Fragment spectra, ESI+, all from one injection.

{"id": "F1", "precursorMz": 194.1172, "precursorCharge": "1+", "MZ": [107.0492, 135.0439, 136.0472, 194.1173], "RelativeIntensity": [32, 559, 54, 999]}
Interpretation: Composition C11H16NO2+; not identified further. Confidence 0.99. RT 1.5 min.
Peaks:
194.1173 C11H16NO2+ precursor
135.0439 C8H7O2+
107.0492 C7H7O+

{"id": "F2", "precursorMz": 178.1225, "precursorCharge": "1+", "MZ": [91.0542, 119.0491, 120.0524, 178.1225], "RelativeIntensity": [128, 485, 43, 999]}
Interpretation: Composition C11H16NO+; not identified further. Confidence 1.00. RT 1.6 min.
Peaks:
178.1225 C11H16NO+ precursor
119.0491 C8H7O+
91.0542 C7H7+

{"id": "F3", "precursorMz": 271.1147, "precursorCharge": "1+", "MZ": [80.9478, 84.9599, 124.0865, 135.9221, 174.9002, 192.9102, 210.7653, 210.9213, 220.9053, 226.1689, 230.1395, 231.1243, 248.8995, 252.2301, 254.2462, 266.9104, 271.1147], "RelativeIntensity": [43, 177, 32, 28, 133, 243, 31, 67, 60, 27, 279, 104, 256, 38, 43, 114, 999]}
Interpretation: Unassigned. RT 1.6 min.

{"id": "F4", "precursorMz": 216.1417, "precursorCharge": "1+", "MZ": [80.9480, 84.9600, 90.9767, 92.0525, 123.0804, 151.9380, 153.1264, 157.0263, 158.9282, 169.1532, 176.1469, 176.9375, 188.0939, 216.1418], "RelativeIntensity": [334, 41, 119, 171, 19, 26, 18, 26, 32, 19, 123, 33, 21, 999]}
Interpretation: Unassigned. RT 1.6 min.

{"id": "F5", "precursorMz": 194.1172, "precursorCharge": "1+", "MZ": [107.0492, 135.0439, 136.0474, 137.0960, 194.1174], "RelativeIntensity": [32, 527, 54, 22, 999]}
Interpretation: Composition C11H16NO2+; not identified further. Confidence 0.99. RT 1.6 min.
Peaks:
194.1174 C11H16NO2+ precursor
137.0960 C9H13O+
135.0439 C8H7O2+
107.0492 C7H7O+

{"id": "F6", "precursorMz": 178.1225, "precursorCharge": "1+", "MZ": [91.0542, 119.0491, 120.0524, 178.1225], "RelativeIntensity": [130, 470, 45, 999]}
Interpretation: Composition C11H16NO+; not identified further. Confidence 1.00. RT 1.7 min.
Structure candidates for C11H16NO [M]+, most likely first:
trimethyl(phenacyl)azanium, C[N+](C)(C)CC(=O)c1ccccc1 15%
(2-formylphenyl)methyl-trimethylazanium, C[N+](C)(C)Cc1ccccc1C=O 5%
none of these 80%
Peaks:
178.1225 C11H16NO+ precursor
119.0491 C8H7O+
91.0542 C7H7+

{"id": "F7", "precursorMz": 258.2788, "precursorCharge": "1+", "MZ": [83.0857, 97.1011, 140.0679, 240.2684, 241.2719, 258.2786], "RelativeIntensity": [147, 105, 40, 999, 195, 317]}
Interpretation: Likely formula C16H35NO ([M+H]+, ion C16H36NO+). Confidence 0.95. RT 1.7 min.
Structure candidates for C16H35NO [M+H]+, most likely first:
1-aminohexadecan-2-ol, CCCCCCCCCCCCCCC(O)CN 22%
CCCCCCCCCCCCC(O)CCCN (in silico) 3%
none of these 75%
Peaks:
258.2786 C16H36NO+ precursor
240.2684 C16H34N+
97.1011 C7H13+
83.0857 C6H11+

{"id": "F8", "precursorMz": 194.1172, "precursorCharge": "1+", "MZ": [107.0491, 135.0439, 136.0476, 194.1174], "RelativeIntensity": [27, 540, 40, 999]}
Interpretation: Composition C11H16NO2+; not identified further. Confidence 0.99. RT 1.7 min.
Peaks:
194.1174 C11H16NO2+ precursor
135.0439 C8H7O2+
107.0491 C7H7O+

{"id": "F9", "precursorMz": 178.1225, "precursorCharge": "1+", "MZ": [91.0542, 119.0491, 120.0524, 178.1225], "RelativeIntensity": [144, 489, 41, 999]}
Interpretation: Composition C11H16NO+; not identified further. Confidence 1.00. RT 1.7 min.
Peaks:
178.1225 C11H16NO+ precursor
119.0491 C8H7O+
91.0542 C7H7+

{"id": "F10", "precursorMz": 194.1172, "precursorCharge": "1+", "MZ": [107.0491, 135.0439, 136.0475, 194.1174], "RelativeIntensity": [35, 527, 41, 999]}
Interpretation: Composition C11H16NO2+; not identified further. Confidence 0.99. RT 1.8 min.
Peaks:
194.1174 C11H16NO2+ precursor
135.0439 C8H7O2+
107.0491 C7H7O+

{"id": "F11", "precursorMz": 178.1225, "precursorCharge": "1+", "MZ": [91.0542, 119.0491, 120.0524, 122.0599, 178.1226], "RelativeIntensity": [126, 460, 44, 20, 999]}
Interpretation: Composition C11H16NO+; not identified further. Confidence 1.00. RT 1.8 min.
Peaks:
178.1226 C11H16NO+ precursor
122.0599 C7H8NO+
119.0491 C8H7O+
91.0542 C7H7+

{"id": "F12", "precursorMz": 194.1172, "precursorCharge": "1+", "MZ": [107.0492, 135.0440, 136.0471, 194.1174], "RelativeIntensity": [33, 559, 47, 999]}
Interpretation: Composition C11H16NO2+; not identified further. Confidence 0.99. RT 1.9 min.
Peaks:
194.1174 C11H16NO2+ precursor
135.0440 C8H7O2+
107.0492 C7H7O+

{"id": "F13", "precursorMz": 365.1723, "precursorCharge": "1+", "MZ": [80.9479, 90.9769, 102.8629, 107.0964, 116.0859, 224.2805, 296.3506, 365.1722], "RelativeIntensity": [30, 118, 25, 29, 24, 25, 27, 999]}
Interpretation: Not annotated. RT 1.9 min.

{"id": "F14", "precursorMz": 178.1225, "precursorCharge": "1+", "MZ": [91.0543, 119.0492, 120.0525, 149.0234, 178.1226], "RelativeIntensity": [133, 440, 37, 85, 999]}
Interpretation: Composition C11H16NO+; not identified further. Confidence 1.00. RT 1.9 min.
Structure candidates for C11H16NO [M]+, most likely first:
trimethyl(phenacyl)azanium, C[N+](C)(C)CC(=O)c1ccccc1 51%
none of these 49%
Peaks:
178.1226 C11H16NO+ precursor
119.0492 C8H7O+
91.0543 C7H7+

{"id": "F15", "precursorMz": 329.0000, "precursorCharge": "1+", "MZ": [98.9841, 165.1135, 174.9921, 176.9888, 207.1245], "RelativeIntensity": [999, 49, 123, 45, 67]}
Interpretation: No annotation. RT 1.9 min.

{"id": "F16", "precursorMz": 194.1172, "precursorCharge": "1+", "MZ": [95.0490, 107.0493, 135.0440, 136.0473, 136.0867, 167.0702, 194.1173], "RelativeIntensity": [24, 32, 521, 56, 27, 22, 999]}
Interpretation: Composition C11H16NO2+; not identified further. Confidence 0.99. RT 2.0 min.
Peaks:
194.1173 C11H16NO2+ precursor
135.0440 C8H7O2+
107.0493 C7H7O+
95.0490 C6H7O+

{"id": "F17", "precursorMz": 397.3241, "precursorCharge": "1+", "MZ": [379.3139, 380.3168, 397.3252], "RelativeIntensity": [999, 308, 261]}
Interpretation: Unassigned. RT 2.0 min.

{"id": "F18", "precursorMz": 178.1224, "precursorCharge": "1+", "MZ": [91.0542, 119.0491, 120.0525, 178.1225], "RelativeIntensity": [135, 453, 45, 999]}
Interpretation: Composition C11H16NO+; not identified further. Confidence 1.00. RT 2.0 min.
Peaks:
178.1225 C11H16NO+ precursor
119.0491 C8H7O+
91.0542 C7H7+

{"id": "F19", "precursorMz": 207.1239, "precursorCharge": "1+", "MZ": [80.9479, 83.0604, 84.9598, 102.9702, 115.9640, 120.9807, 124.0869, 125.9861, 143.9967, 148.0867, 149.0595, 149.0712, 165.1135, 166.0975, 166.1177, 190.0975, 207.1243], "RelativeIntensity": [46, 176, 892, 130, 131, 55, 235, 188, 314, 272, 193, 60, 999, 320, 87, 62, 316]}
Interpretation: Composition C10H15N4O+; not identified further. Confidence 0.96. RT 2.0 min.
Peaks:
207.1243 C10H15N4O+ precursor
190.0975 C10H12N3O+
166.0975 C8H12N3O+
165.1135 C8H13N4+
149.0712 C8H9N2O+
148.0867 C8H10N3+
124.0869 C6H10N3+
83.0604 C4H7N2+

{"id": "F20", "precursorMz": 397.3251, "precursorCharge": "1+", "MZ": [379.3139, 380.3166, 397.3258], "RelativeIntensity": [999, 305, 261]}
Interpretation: Not annotated. RT 2.1 min.

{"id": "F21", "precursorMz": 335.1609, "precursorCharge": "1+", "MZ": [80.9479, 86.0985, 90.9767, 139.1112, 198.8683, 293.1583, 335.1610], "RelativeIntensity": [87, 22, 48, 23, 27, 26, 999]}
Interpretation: Unknown. RT 2.1 min.

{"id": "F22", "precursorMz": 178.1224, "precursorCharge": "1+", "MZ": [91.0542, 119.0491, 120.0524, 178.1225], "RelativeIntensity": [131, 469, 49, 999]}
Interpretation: Composition C11H16NO+; not identified further. Confidence 1.00. RT 2.1 min.
Peaks:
178.1225 C11H16NO+ precursor
119.0491 C8H7O+
91.0542 C7H7+

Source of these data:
MS platform: Q Exactive
Run type: blank
Study: ONR MouseStudy
